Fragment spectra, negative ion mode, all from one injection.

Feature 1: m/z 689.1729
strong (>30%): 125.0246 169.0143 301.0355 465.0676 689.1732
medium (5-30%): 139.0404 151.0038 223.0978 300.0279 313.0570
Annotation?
Composition C32H33O17-; not identified further. (p = 0.99). Collision energy 27.5.
Assigned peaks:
125.0246: C6H5O3-
139.0404: C7H7O3-
169.0143: C7H5O5-
223.0978: C12H15O4-
300.0279: C15H8O7-•
301.0355: C15H9O7-
313.0570: C13H13O9-
465.0676: C20H17O13-
689.1732: C32H33O17- (precursor)

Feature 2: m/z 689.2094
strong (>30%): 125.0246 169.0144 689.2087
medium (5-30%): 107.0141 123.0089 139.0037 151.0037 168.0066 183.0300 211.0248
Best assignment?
C33H37O16-; most likely C33H38O16 as [M-H]-. No structure assigned. (p = 0.96). Collision energy 27.5.
Assigned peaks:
125.0246: C6H5O3-
168.0066: C7H4O5-•
169.0144: C7H5O5-
183.0300: C8H7O5-
211.0248: C9H7O6-
689.2087: C33H37O16- (precursor)

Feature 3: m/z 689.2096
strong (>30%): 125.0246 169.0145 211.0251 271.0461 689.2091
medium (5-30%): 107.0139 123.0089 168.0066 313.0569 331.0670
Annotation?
C33H37O16-; most likely C33H38O16 as [M-H]-. No structure assigned. (p = 0.95). Collision energy 27.5.
Assigned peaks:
125.0246: C6H5O3-
168.0066: C7H4O5-•
169.0145: C7H5O5-
211.0251: C9H7O6-
271.0461: C11H11O8-
313.0569: C13H13O9-
331.0670: C13H15O10-
689.2091: C33H37O16- (precursor)

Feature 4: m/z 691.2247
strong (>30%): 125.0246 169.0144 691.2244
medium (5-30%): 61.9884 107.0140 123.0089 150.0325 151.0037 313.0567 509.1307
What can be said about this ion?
Composition C33H39O16-; not identified further. Class: Lignan glycosides. (p = 1.00). Collision energy 27.5.
Assigned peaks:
125.0246: C6H5O3-
150.0325: C8H6O3-•
169.0144: C7H5O5-
313.0567: C13H13O9-
509.1307: C23H25O13- loss of C10H14O3
691.2244: C33H39O16- (precursor)

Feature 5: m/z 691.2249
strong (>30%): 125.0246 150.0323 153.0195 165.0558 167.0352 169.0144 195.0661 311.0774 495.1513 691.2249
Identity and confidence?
Composition C33H39O16-; not identified further. (p = 0.98). Collision energy 27.5.
Assigned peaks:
125.0246: C6H5O3-
150.0323: C8H6O3-•
153.0195: C7H5O4-
165.0558: C9H9O3-
167.0352: C8H7O4-
169.0144: C7H5O5-
195.0661: C10H11O4-
311.0774: C14H15O8-
495.1513: C23H27O12- loss of C10H12O4
691.2249: C33H39O16- (precursor)

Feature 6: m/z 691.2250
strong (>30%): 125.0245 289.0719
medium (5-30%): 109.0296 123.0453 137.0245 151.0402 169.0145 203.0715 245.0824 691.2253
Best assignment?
Formula C33H40O16 ([M-H]-), rings plus double bonds: 14. No structure assigned. Collision energy 27.5.
Assigned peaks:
109.0296: C6H5O2-
123.0453: C7H7O2-
125.0245: C6H5O3-
137.0245: C7H5O3-
151.0402: C8H7O3-
169.0145: C7H5O5-
203.0715: C12H11O3-
245.0824: C14H13O4-
289.0719: C15H13O6-
691.2253: C33H39O16- (precursor)

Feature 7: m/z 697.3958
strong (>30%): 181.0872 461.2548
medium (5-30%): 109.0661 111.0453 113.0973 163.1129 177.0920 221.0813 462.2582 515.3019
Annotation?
Composition C40H57O10-; not identified further. (p = 0.98). Collision energy 27.5.
Assigned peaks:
109.0661: C7H9O-
111.0453: C6H7O2-
113.0973: C7H13O-
163.1129: C11H15O-
177.0920: C11H13O2-
181.0872: C10H13O3-
221.0813: C12H13O4-
461.2548: C26H37O7-
515.3019: C30H43O7- loss of C10H14O3

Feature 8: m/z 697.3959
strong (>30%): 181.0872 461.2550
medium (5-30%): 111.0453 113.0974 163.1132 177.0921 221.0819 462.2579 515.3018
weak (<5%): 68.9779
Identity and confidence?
Composition C40H57O10-; not identified further. (p = 0.98). Collision energy 27.5.
Assigned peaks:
111.0453: C6H7O2-
113.0974: C7H13O-
163.1132: C11H15O-
177.0921: C11H13O2-
181.0872: C10H13O3-
221.0819: C12H13O4-
461.2550: C26H37O7-
515.3018: C30H43O7- loss of C10H14O3

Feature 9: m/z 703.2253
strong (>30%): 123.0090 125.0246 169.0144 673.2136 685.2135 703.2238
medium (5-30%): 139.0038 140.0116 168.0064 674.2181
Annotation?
C34H39O16-; most likely C34H40O16 as [M-H]-. No structure assigned. (p = 0.99). Collision energy 27.5.
Assigned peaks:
125.0246: C6H5O3-
140.0116: C6H4O4-•
168.0064: C7H4O5-•
169.0144: C7H5O5-
673.2136: C33H37O15- loss of CH2O
685.2135: C34H37O15- loss of H2O
703.2238: C34H39O16- (precursor)

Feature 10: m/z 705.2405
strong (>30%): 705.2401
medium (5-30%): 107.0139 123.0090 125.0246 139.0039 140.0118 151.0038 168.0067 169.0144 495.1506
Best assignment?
C34H41O16-; most likely C34H42O16 as [M-H]-. No structure assigned. (p = 0.94). Collision energy 27.5.
Assigned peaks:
125.0246: C6H5O3-
140.0118: C6H4O4-•
168.0067: C7H4O5-•
169.0144: C7H5O5-
495.1506: C23H27O12-
705.2401: C34H41O16- (precursor)

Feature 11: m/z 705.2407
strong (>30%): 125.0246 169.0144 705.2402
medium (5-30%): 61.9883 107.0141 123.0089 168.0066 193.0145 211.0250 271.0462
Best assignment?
Composition C34H41O16-; not identified further. (p = 0.98). Collision energy 27.5.
Assigned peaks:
125.0246: C6H5O3-
168.0066: C7H4O5-•
169.0144: C7H5O5-
193.0145: C9H5O5-
211.0250: C9H7O6-
271.0462: C11H11O8-
705.2402: C34H41O16- (precursor)

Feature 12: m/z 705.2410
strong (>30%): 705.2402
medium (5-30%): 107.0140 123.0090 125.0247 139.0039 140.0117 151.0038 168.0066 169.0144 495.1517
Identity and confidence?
C34H41O16-; most likely C34H42O16 as [M-H]-. No structure assigned. (p = 0.95). Collision energy 27.5.
Assigned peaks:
125.0247: C6H5O3-
140.0117: C6H4O4-•
168.0066: C7H4O5-•
169.0144: C7H5O5-
495.1517: C23H27O12-
705.2402: C34H41O16- (precursor)

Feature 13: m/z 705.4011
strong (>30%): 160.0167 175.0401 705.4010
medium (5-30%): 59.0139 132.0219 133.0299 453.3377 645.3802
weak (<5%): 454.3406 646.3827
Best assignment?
Composition C42H57O9-; not identified further. Class: Prenol lipids. (p = 0.98). Collision energy 27.5.
Assigned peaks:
59.0139: C2H3O2-
133.0299: C8H5O2-
175.0401: C10H7O3-
453.3377: C30H45O3-
645.3802: C40H53O7- loss of C2H4O2
705.4010: C42H57O9- (precursor)

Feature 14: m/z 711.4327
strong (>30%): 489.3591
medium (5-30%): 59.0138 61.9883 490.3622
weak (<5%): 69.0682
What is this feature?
Composition C38H63O12-; not identified further. Class: Prenol lipids. (p = 0.98). Collision energy 27.5.
Assigned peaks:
59.0138: C2H3O2-
489.3591: C30H49O5-

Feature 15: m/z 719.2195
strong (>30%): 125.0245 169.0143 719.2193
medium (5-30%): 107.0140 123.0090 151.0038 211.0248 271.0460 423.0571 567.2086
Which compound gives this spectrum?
C34H39O17-; most likely C34H40O17 as [M-H]-. No structure assigned. (p = 0.99). Collision energy 27.5.
Assigned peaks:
125.0245: C6H5O3-
169.0143: C7H5O5-
211.0248: C9H7O6-
271.0460: C11H11O8-
423.0571: C18H15O12-
567.2086: C27H35O13- loss of C7H4O4
719.2193: C34H39O17- (precursor)

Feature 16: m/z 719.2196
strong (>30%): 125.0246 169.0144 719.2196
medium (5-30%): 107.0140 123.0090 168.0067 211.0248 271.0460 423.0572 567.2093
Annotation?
C34H39O17-; most likely C34H40O17 as [M-H]-. No structure assigned. (p = 0.99). Collision energy 27.5.
Assigned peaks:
125.0246: C6H5O3-
168.0067: C7H4O5-•
169.0144: C7H5O5-
211.0248: C9H7O6-
271.0460: C11H11O8-
423.0572: C18H15O12-
567.2093: C27H35O13- loss of C7H4O4
719.2196: C34H39O17- (precursor)

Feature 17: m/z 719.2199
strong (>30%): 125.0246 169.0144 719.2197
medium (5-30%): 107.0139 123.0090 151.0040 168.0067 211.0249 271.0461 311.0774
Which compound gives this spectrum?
C34H39O17-; most likely C34H40O17 as [M-H]-. No structure assigned. (p = 0.99). Collision energy 27.5.
Assigned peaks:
125.0246: C6H5O3-
168.0067: C7H4O5-•
169.0144: C7H5O5-
211.0249: C9H7O6-
271.0461: C11H11O8-
311.0774: C14H15O8-
719.2197: C34H39O17- (precursor)

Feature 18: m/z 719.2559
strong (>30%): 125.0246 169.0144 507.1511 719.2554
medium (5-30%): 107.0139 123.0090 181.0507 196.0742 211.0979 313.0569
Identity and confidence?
C35H43O16-; most likely C35H44O16 as [M-H]-. No structure assigned. (p = 0.91). Collision energy 27.5.
Assigned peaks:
125.0246: C6H5O3-
169.0144: C7H5O5-
181.0507: C9H9O4-
196.0742: C10H12O4-•
211.0979: C11H15O4-
313.0569: C13H13O9-
507.1511: C24H27O12-
719.2554: C35H43O16- (precursor)

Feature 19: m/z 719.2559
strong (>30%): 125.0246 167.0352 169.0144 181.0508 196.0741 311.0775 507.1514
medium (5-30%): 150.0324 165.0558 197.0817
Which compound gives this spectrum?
C35H43O16-; most likely C35H44O16 as [M-H]-. No structure assigned. (p = 0.99). Collision energy 27.5.
Assigned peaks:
125.0246: C6H5O3-
150.0324: C8H6O3-•
165.0558: C9H9O3-
167.0352: C8H7O4-
169.0144: C7H5O5-
181.0508: C9H9O4-
196.0741: C10H12O4-•
197.0817: C10H13O4-
311.0775: C14H15O8-
507.1514: C24H27O12-

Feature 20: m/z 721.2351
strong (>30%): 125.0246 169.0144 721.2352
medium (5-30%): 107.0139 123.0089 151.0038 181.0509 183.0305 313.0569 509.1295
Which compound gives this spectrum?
C34H41O17-; most likely C34H42O17 as [M-H]-. No structure assigned. (p = 0.94). Collision energy 27.5.
Assigned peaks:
125.0246: C6H5O3-
169.0144: C7H5O5-
181.0509: C9H9O4-
183.0305: C8H7O5-
313.0569: C13H13O9-
509.1295: C23H25O13-
721.2352: C34H41O17- (precursor)

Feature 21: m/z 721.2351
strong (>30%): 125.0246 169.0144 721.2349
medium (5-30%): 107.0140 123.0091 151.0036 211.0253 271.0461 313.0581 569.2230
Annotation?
C34H41O17-; most likely C34H42O17 as [M-H]-. No structure assigned. (p = 0.97). Collision energy 27.5.
Assigned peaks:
125.0246: C6H5O3-
169.0144: C7H5O5-
211.0253: C9H7O6-
271.0461: C11H11O8-
569.2230: C27H37O13- loss of C7H4O4
721.2349: C34H41O17- (precursor)

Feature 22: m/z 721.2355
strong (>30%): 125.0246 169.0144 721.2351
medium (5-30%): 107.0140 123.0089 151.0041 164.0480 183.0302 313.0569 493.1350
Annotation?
C34H41O17-; most likely C34H42O17 as [M-H]-. No structure assigned. (p = 0.91). Collision energy 27.5.
Assigned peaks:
125.0246: C6H5O3-
164.0480: C9H8O3-•
169.0144: C7H5O5-
183.0302: C8H7O5-
313.0569: C13H13O9-
493.1350: C23H25O12-
721.2351: C34H41O17- (precursor)

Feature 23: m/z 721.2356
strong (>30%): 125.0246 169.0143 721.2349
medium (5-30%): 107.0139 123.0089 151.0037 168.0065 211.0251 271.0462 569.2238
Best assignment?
C34H41O17-; most likely C34H42O17 as [M-H]-. No structure assigned. (p = 0.97). Collision energy 27.5.
Assigned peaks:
125.0246: C6H5O3-
168.0065: C7H4O5-•
169.0143: C7H5O5-
211.0251: C9H7O6-
271.0462: C11H11O8-
569.2238: C27H37O13- loss of C7H4O4
721.2349: C34H41O17- (precursor)

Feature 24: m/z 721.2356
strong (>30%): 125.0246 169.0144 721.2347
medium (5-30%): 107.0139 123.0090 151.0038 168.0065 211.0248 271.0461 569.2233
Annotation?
C34H41O17-; most likely C34H42O17 as [M-H]-. No structure assigned. (p = 0.97). Collision energy 27.5.
Assigned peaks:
125.0246: C6H5O3-
168.0065: C7H4O5-•
169.0144: C7H5O5-
211.0248: C9H7O6-
271.0461: C11H11O8-
569.2233: C27H37O13- loss of C7H4O4
721.2347: C34H41O17- (precursor)

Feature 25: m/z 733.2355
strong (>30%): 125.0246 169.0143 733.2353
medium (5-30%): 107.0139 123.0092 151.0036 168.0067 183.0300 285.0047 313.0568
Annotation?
C35H41O17-; most likely C35H42O17 as [M-H]-. No structure assigned. (p = 0.92). Collision energy 27.5.
Assigned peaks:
125.0246: C6H5O3-
168.0067: C7H4O5-•
169.0143: C7H5O5-
183.0300: C8H7O5-
313.0568: C13H13O9-
733.2353: C35H41O17- (precursor)

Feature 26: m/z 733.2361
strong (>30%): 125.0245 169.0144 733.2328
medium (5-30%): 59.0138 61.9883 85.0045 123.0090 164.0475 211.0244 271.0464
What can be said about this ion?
Composition C35H41O17-; not identified further. (p = 0.96). Collision energy 27.5.
Assigned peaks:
59.0138: C2H3O2-
125.0245: C6H5O3-
164.0475: C9H8O3-•
169.0144: C7H5O5-
211.0244: C9H7O6-
271.0464: C11H11O8-
733.2328: C35H41O17- (precursor)

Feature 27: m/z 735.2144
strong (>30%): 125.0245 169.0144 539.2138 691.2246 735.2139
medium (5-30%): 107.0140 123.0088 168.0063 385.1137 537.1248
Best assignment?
C34H39O18-; most likely C34H40O18 as [M-H]-. No structure assigned. (p = 0.94). Collision energy 27.5.
Assigned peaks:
125.0245: C6H5O3-
168.0063: C7H4O5-•
169.0144: C7H5O5-
385.1137: C17H21O10-
537.1248: C24H25O14- loss of C10H14O4
539.2138: C26H35O12- loss of C8H4O6
691.2246: C33H39O16- loss of CO2
735.2139: C34H39O18- (precursor)

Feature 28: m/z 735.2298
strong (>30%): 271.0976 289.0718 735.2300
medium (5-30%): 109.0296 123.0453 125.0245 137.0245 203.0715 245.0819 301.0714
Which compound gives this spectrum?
C38H39O15-; most likely C38H40O15 as [M-H]-. No structure assigned. (p = 0.97). Collision energy 27.5.
Assigned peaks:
109.0296: C6H5O2-
123.0453: C7H7O2-
125.0245: C6H5O3-
137.0245: C7H5O3-
203.0715: C12H11O3-
245.0819: C14H13O4-
271.0976: C16H15O4-
289.0718: C15H13O6-
301.0714: C16H13O6-
735.2300: C38H39O15- (precursor)

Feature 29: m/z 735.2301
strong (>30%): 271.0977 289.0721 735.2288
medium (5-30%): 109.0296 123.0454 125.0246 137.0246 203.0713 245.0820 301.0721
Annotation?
C38H39O15-; most likely C38H40O15 as [M-H]-. No structure assigned. (p = 0.97). Collision energy 27.5.
Assigned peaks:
109.0296: C6H5O2-
123.0454: C7H7O2-
125.0246: C6H5O3-
137.0246: C7H5O3-
203.0713: C12H11O3-
245.0820: C14H13O4-
271.0977: C16H15O4-
289.0721: C15H13O6-
301.0721: C16H13O6-
735.2288: C38H39O15- (precursor)

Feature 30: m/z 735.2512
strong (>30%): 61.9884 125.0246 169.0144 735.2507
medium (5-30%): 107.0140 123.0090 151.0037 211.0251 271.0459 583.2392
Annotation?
Composition C35H43O17-; not identified further. (p = 0.94). Collision energy 27.5.
Assigned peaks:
125.0246: C6H5O3-
169.0144: C7H5O5-
211.0251: C9H7O6-
271.0459: C11H11O8-
583.2392: C28H39O13- loss of C7H4O4
735.2507: C35H43O17- (precursor)

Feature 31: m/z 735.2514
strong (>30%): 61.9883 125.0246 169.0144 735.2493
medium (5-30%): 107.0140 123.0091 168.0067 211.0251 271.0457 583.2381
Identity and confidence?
Composition C35H43O17-; not identified further. (p = 0.94). Collision energy 27.5.
Assigned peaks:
125.0246: C6H5O3-
168.0067: C7H4O5-•
169.0144: C7H5O5-
211.0251: C9H7O6-
271.0457: C11H11O8-
735.2493: C35H43O17- (precursor)

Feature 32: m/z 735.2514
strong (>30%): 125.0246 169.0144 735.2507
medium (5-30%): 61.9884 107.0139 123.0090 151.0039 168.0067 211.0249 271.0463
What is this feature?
Composition C35H43O17-; not identified further. (p = 0.94). Collision energy 27.5.
Assigned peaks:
125.0246: C6H5O3-
168.0067: C7H4O5-•
169.0144: C7H5O5-
211.0249: C9H7O6-
271.0463: C11H11O8-
735.2507: C35H43O17- (precursor)

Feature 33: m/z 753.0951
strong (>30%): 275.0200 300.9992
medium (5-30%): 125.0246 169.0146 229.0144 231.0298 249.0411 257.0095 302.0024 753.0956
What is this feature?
C34H25O20-; most likely C34H26O20 as [M-H]-. No structure assigned. Class: Tannins. (p = 1.00). Collision energy 27.5.
Assigned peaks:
125.0246: C6H5O3-
169.0146: C7H5O5-
231.0298: C12H7O5-
249.0411: C12H9O6-
275.0200: C13H7O7-
753.0956: C34H25O20- (precursor)

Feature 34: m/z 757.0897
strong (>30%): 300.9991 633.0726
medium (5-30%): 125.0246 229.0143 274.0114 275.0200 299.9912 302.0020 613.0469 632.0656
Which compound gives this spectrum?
C33H25O21-; most likely C33H26O21 as [M-H]-. No structure assigned. Class: Tannins. (p = 0.97). Collision energy 27.5.
Assigned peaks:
125.0246: C6H5O3-
275.0200: C13H7O7-
613.0469: C27H17O17- loss of C6H8O4
632.0656: C27H20O18-•
633.0726: C27H21O18- loss of C6H4O3

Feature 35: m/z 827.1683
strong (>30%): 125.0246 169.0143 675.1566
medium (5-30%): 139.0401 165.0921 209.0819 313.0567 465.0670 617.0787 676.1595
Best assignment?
C38H35O21-; most likely C38H36O21 as [M-H]-. No structure assigned. (p = 0.98). Collision energy 27.5.
Assigned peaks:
125.0246: C6H5O3-
139.0401: C7H7O3-
165.0921: C10H13O2-
169.0143: C7H5O5-
209.0819: C11H13O4-
313.0567: C13H13O9-
465.0670: C20H17O13-
617.0787: C27H21O17-
675.1566: C31H31O17- loss of C7H4O4

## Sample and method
Species named by the depositors: Callistemon rigidus
Acquired on: Q Exactive
Dataset: Reference metabolome of Callistemon rigidus, several tissues, redundant spectra removed
